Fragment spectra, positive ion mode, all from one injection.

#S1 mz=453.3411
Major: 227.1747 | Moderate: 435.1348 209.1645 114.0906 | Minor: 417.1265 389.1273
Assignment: Assigned ions: 227.1747 C12H23N2O2+, 209.1645 C12H21N2O+, 114.0906 C6H12NO+. The ion is C24H45N4O4+. It comes off at 132 s.

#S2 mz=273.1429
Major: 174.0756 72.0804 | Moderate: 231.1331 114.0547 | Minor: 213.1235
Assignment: The ion is C12H21N2O5+. It comes off at 71 s.

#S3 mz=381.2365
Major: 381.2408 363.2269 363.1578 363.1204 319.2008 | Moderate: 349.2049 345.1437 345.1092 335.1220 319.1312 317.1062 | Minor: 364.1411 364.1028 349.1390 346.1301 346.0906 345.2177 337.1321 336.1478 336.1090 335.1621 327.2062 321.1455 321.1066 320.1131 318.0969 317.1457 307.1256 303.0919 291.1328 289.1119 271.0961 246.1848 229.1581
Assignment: Not annotated. It comes off at 172 s.

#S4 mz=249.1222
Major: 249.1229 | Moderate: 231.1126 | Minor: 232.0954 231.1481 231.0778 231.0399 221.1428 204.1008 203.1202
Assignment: Main product ions: 232.0954 C13H14NO3+, 231.1126 C13H15N2O2+. The ion is C13H17N2O3+. It comes off at 99 s.

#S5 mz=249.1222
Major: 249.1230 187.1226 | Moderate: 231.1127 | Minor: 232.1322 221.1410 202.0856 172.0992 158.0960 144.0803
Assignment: C13H17N2O3+; most likely C13H16N2O3 as [M+H]+. No structure assigned. It comes off at 63 s.

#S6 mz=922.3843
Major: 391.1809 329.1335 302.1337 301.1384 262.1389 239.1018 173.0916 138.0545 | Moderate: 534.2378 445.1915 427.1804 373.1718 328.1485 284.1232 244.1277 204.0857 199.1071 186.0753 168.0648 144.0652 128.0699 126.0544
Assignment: Fragment formulas: 391.1809 C15H27N4O8+, 302.1337 C12H20N3O6+, 262.1389 C10H20N3O5+, 173.0916 C7H13N2O3+. Tentative: (NAG)(anNAM)-AemA (C37H59N7O20, [M+H]+), C(C)(NC(=O)C(CCCC(N)C(=O)O)NC(=O)CCC(NC(=O)C(C)NC(=O)C(C)OC1C(NC(C)=O)C2OCC(O2)C1OC1OC(CO)C(O)C(O)C1NC(C)=O)C(=O)O)C(=O)O, or a close isomer. It comes off at 127 s.

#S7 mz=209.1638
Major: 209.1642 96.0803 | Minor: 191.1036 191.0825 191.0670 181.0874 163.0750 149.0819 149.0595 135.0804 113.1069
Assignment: The ion is C12H21N2O+. This ion alone may not settle the call. It comes off at 146 s.

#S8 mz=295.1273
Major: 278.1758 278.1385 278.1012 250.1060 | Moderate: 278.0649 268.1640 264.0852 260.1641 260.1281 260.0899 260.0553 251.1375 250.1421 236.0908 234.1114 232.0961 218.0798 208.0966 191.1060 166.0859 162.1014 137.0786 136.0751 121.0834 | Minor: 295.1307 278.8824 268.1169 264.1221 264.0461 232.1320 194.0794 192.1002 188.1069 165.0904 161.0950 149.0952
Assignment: Assigned ions: 278.1012 C14H16NO5+, 260.0899 C14H14NO4+, 250.1060 C13H16NO4+, 236.0908 C12H14NO4+, 234.1114 C13H16NO3+, 232.0961 C13H14NO3+. The ion is C14H19N2O5+. It comes off at 160 s.

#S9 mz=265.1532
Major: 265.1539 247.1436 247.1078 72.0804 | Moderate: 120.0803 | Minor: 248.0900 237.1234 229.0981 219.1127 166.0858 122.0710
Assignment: C14H21N2O3+; most likely C14H20N2O3 as [M+H]+. No structure assigned. It comes off at 140 s.

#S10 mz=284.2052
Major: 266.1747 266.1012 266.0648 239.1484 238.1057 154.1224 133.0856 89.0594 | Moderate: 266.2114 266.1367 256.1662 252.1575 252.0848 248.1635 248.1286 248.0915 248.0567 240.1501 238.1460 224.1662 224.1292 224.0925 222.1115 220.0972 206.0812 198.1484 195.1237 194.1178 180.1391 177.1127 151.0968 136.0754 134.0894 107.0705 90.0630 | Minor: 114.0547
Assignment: Assigned ions: 239.1484 C10H23O6+, 198.1484 C11H20NO2+, 154.1224 C9H16NO+, 151.0968 C6H15O4+, 133.0856 C6H13O3+, 89.0594 C4H9O2+. The ion is C12H30NO6+. Class: Organooxygen compounds. It comes off at 100 s.

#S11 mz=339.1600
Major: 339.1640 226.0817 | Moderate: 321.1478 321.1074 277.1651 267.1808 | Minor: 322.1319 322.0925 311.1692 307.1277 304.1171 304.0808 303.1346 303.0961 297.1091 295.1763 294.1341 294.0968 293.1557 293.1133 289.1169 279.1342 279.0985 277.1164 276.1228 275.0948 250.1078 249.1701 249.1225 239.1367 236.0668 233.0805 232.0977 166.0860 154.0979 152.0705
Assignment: Not annotated. It comes off at 141 s.

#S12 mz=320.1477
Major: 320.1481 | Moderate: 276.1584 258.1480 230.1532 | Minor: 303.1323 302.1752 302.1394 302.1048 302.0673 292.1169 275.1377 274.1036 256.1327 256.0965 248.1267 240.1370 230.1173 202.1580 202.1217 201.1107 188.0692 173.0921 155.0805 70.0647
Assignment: The ion is C17H22NO5+. It comes off at 165 s.

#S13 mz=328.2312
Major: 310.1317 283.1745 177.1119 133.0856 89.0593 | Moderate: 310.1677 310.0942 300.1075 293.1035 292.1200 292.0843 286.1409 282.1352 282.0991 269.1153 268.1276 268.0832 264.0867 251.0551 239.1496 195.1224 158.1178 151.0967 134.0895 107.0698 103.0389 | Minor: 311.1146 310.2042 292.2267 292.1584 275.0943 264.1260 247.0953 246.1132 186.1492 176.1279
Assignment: C14H34NO7+; most likely C14H30O7 as [M+NH4]+. No structure assigned. Class: Organooxygen compounds. It comes off at 145 s.

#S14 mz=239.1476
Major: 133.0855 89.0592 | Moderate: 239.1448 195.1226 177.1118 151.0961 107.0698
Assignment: The ion is C10H23O6+. Class: Organooxygen compounds. It comes off at 124 s.

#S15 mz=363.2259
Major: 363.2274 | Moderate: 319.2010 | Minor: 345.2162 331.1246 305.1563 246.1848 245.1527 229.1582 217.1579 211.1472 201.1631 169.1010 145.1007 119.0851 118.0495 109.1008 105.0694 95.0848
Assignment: Best ion formula, uncertain: C20H31N2O4+. It comes off at 44 s.

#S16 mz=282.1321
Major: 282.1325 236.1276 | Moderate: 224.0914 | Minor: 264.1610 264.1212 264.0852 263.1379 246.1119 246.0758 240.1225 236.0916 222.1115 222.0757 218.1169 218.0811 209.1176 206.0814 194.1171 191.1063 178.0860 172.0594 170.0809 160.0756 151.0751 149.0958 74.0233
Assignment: C14H20NO5+; most likely C14H19NO5 as [M+H]+. No structure assigned. It comes off at 94 s.
Possible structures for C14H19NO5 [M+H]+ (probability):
- CC(=O)C=CC=C(C)C1CNC(C(=O)O)C1CC(=O)O (in silico) 22%
- something else 78%

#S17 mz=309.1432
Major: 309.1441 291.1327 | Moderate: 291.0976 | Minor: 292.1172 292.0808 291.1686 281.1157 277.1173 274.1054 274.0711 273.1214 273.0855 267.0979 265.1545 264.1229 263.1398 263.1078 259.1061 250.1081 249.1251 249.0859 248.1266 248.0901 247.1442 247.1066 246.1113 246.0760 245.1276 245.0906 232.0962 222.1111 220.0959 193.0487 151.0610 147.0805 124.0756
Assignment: The ion is C15H21N2O5+. It comes off at 152 s.

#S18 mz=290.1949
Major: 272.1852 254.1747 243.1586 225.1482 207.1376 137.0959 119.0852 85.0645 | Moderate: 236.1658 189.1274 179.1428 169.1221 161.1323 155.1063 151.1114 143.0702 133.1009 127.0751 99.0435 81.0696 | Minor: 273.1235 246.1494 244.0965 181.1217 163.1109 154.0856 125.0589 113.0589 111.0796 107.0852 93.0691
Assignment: Peaks explained: 272.1852 C14H26NO4+, 225.1482 C13H21O3+. The ion is C14H28NO5+. It comes off at 89 s.

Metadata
Source given for the study: environmental samples
Instrument: LTQ Orbitrap Elite
Extract: solid phase extraction, PPL 200 mg
Material: bulk seawater dissolved organic matter
Project: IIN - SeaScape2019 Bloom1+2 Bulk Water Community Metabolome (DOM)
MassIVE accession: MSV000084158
